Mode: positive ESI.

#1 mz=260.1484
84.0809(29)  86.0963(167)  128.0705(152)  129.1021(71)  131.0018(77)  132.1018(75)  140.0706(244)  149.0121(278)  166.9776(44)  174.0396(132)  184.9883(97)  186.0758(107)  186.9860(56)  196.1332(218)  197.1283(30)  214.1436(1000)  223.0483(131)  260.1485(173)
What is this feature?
Ion C12H22NO5+, likely [M+H]+ of C12H21NO5; structure open. Eluted at 2.5 min.

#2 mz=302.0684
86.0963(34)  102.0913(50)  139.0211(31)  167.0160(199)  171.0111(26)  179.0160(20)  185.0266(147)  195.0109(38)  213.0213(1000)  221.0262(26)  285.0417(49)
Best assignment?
Ion formula C12H16NO6S+; adduct and structure open. Eluted at 2.5 min.

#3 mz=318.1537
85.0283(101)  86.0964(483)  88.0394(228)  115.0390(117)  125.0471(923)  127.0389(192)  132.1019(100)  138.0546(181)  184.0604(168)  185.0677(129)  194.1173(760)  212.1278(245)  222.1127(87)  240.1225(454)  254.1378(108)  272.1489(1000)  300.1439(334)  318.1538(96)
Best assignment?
Assigned ions: 272.1489 C13H22NO5+, 240.1225 C12H18NO4+, 194.1173 C11H16NO2+, 86.0964 C5H12N+. Ion formula C14H24NO7+; adduct and structure open. Eluted at 2.5 min.

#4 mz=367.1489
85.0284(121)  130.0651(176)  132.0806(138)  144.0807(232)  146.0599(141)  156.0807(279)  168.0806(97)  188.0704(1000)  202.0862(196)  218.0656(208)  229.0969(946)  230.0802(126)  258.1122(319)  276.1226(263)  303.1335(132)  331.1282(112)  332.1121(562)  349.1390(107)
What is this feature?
C17H22N2O7, [M+H]+: 1-beta-D-Glucopyranosyl-L-tryptophan or an isomer (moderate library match). NC(Cc1cn(C2OC(CO)C(O)C(O)C2O)c2ccccc12)C(=O)O. Eluted at 2.6 min.

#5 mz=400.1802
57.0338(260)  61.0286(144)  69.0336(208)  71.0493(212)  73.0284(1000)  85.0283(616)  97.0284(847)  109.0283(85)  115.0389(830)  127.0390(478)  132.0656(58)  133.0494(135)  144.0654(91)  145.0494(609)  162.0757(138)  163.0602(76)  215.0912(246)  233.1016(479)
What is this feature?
Ion C15H30NO11+, likely [M+NH4]+ of C15H26O11; structure open. Eluted at 2.6 min.

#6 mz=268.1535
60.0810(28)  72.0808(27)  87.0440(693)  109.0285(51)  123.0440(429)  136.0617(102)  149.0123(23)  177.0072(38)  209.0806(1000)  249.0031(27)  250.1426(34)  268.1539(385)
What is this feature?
Fragment formulas: 209.0806 C11H13O4+, 123.0440 C7H7O2+, 109.0285 C6H5O2+, 87.0440 C4H7O2+. Ion formula C14H22NO4+; adduct and structure open. Eluted at 2.6 min.

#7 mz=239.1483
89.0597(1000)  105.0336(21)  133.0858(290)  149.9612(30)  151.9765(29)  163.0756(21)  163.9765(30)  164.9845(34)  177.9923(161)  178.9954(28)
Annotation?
Ion formula C10H23O6+; adduct and structure open. May be an in-source fragment. Eluted at 2.6 min.

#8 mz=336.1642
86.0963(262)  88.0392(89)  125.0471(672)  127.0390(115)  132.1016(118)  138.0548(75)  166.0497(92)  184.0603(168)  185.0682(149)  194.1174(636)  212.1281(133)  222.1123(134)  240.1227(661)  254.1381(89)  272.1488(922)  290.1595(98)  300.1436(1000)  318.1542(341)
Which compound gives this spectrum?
Main product ions: 300.1436 C14H22NO6+, 272.1488 C13H22NO5+, 240.1227 C12H18NO4+. Ion C14H26NO8+, likely [M+H]+ of C14H25NO8; structure open. Class: Carboxylic acids and derivatives. Eluted at 2.6 min.

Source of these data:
Organism or sample type: Varecia variegata
Acquired on: Q Exactive
Study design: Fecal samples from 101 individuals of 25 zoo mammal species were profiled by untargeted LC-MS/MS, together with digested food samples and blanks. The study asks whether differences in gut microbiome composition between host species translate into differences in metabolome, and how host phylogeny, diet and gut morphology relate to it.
Method: LC-MS/MS, Q Exactive, DDA
Extract: 50% methanol
Material: feces
Dataset: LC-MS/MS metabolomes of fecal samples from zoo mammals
